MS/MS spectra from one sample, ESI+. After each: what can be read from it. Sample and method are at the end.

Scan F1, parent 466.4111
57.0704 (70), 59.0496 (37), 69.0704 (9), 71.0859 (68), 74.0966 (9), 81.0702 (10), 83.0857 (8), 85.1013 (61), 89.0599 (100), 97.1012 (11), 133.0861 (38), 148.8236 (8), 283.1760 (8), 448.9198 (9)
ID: Ion C25H56NO6+, likely [M+NH4]+ of C25H52O6; structure open. Confidence 0.92. RT = 6.7 min.
Ranked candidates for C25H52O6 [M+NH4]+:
CCCCCCCCCCCCCCCOCCOCCOCCOCCOCCO: 29%
CC(C)CCCC(C)CCCC(C)CCOCCOCCOCCOCCOCCO: 3%
other: 68%
Assigned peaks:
57.0704 C4H9+
59.0496 C3H7O+
69.0704 C5H9+
71.0859 C5H11+
81.0702 C6H9+
83.0857 C6H11+
85.1013 C6H13+
97.1012 C7H13+

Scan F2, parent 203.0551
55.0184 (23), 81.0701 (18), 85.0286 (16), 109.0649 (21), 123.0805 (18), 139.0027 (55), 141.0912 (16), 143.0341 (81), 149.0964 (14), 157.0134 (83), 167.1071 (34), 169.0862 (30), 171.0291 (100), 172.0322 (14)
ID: Ion C8H11O6+, likely [M+H]+ of C8H10O6; structure open. Confidence 0.92. RT = 1.4 min.
Assigned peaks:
55.0184 C3H3O+
81.0701 C6H9+
85.0286 C4H5O2+
143.0341 C6H7O4+ (loss of C2H4O2)
157.0134 C6H5O5+ (loss of C2H6O)
171.0291 C7H7O5+ (loss of CH4O)

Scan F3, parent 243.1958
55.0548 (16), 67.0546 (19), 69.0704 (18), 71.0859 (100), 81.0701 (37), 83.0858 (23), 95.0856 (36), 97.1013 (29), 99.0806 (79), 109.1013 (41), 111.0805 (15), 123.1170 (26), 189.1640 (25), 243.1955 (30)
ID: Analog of FA 18:2;O; mass difference -54.0470, -C4H6. So [M+H]+ of C14H26O3. The link is tentative. RT = 4.7 min.
Assigned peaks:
55.0548 C4H7+
67.0546 C5H7+
69.0704 C5H9+
71.0859 C5H11+
81.0701 C6H9+
83.0858 C6H11+
95.0856 C7H11+
97.1013 C7H13+
99.0806 C6H11O+
109.1013 C8H13+
111.0805 C7H11O+
123.1170 C9H15+
189.1640 C14H21+ (loss of 3 H2O)
243.1955 precursor

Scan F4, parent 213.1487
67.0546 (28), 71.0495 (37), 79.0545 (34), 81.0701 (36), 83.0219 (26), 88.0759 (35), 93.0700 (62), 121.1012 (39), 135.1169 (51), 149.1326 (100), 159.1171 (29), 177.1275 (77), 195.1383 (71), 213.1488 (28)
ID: The ion is C12H21O3+. May be an in-source fragment. Confidence 1.00. RT = 5.6 min.
Assigned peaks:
67.0546 C5H7+
71.0495 C4H7O+
79.0545 C6H7+
81.0701 C6H9+
93.0700 C7H9+
121.1012 C9H13+ (loss of C3H8O3)
135.1169 C10H15+ (loss of C2H6O3)
149.1326 C11H17+ (loss of CH2O2 + H2O)
159.1171 C12H15+ (loss of 3 H2O)
177.1275 C12H17O+ (loss of 2 H2O)
195.1383 C12H19O2+ (loss of H2O)
213.1488 precursor

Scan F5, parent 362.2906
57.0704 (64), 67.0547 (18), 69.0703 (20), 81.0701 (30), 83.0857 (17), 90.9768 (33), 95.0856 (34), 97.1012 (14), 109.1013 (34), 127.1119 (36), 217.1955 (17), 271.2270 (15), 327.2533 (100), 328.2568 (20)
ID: Ion C19H40NO5+, likely [M+NH4]+ of C19H36O5; structure open. Confidence 0.94. RT = 5.0 min.
Assigned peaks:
57.0704 C4H9+
67.0547 C5H7+
69.0703 C5H9+
81.0701 C6H9+
83.0857 C6H11+
95.0856 C7H11+
97.1012 C7H13+
109.1013 C8H13+
127.1119 C8H15O+
217.1955 C16H25+
271.2270 C16H31O3+ (loss of C3H9NO2)
327.2533 C19H35O4+ (loss of H2O + NH3)

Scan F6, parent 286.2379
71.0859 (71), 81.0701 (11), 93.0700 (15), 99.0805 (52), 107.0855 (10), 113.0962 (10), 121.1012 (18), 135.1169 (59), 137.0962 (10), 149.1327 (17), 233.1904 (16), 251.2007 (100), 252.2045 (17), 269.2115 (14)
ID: The ion is C16H32NO3+. Confidence 1.00. RT = 5.1 min.
Assigned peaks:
71.0859 C5H11+
81.0701 C6H9+
93.0700 C7H9+
99.0805 C6H11O+
107.0855 C8H11+
113.0962 C7H13O+
121.1012 C9H13+
135.1169 C10H15+
137.0962 C9H13O+
149.1327 C11H17+
233.1904 C16H25O+ (loss of 2 H2O + NH3)
251.2007 C16H27O2+ (loss of H2O + NH3)
269.2115 C16H29O3+ (loss of NH3)

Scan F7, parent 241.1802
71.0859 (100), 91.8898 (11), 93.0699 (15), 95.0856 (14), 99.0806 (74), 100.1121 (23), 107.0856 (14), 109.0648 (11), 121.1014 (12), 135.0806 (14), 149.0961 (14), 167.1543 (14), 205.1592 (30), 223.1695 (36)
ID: The ion is C14H25O3+. Confidence 0.99. RT = 4.5 min.
Assigned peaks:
71.0859 C5H11+
93.0699 C7H9+
95.0856 C7H11+
99.0806 C6H11O+
107.0856 C8H11+
109.0648 C7H9O+
121.1014 C9H13+
205.1592 C14H21O+ (loss of 2 H2O)
223.1695 C14H23O2+ (loss of H2O)

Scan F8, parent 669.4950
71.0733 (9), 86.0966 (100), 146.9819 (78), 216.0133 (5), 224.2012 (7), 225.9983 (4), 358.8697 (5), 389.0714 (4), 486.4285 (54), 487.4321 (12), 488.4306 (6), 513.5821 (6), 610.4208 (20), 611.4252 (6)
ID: Ion C35H71N2NaO6P+, likely [M+Na]+ of C35H71N2O6P; structure open. Class: Sphingolipids. Confidence 0.94. RT = 6.6 min.
Assigned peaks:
86.0966 C5H12N+
146.9819 C2H5NaO4P+
224.2012 C14H26NO+
486.4285 C30H57NNaO2+
610.4208 C32H62NNaO6P+ (loss of C3H9N)

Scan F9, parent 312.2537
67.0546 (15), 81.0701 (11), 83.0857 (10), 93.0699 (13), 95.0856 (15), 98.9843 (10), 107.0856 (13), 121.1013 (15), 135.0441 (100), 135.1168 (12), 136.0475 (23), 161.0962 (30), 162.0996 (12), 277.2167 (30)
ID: The ion is C18H34NO3+. Confidence 0.98. RT = 5.3 min.
Assigned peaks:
67.0546 C5H7+
81.0701 C6H9+
83.0857 C6H11+
93.0699 C7H9+
95.0856 C7H11+
107.0856 C8H11+
121.1013 C9H13+
135.0441 C8H7O2+
135.1168 C10H15+
161.0962 C11H13O+
277.2167 C18H29O2+ (loss of H2O + NH3)

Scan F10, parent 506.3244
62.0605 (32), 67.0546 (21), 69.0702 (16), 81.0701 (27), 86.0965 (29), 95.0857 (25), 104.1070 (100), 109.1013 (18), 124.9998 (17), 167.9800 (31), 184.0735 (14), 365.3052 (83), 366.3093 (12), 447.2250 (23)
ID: The ion is C25H49NO7P+. Class: Glycerophospholipids. Confidence 1.00. RT = 5.3 min.
Assigned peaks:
62.0605 C2H8NO+
67.0546 C5H7+
69.0702 C5H9+
81.0701 C6H9+
86.0965 C5H12N+
95.0857 C7H11+
104.1070 C5H14NO+
109.1013 C8H13+
124.9998 C2H6O4P+
184.0735 C5H15NO4P+
365.3052 C23H41O3+

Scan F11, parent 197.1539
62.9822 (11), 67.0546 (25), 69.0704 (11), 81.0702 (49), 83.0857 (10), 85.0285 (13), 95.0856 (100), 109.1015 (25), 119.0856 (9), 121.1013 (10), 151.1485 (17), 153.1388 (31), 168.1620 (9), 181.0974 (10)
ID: The ion is C12H21O2+. Confidence 0.99. RT = 4.2 min.
Assigned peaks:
67.0546 C5H7+
69.0704 C5H9+
81.0702 C6H9+
83.0857 C6H11+
85.0285 C4H5O2+
95.0856 C7H11+
109.1015 C8H13+ (loss of C4H8O2)
119.0856 C9H11+ (loss of C3H10O2)
121.1013 C9H13+ (loss of C3H8O2)
151.1485 C11H19+ (loss of CH2O2)

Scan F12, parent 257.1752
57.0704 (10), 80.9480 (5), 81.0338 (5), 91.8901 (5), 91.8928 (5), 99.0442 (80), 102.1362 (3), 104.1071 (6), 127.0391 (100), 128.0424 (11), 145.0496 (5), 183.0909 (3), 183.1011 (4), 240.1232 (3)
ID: Ion C14H25O4+, likely [M+H]+ of C14H24O4; structure open. Confidence 0.96. RT = 5.6 min.
Assigned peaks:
57.0704 C4H9+
81.0338 C5H5O+
99.0442 C5H7O2+
127.0391 C6H7O3+
145.0496 C6H9O4+

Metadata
Species: Homo sapiens
Mass spectrometer: Q Exactive
Study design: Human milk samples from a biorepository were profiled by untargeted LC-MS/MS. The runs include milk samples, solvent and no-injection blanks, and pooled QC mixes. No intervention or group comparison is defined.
This injection: material: human milk
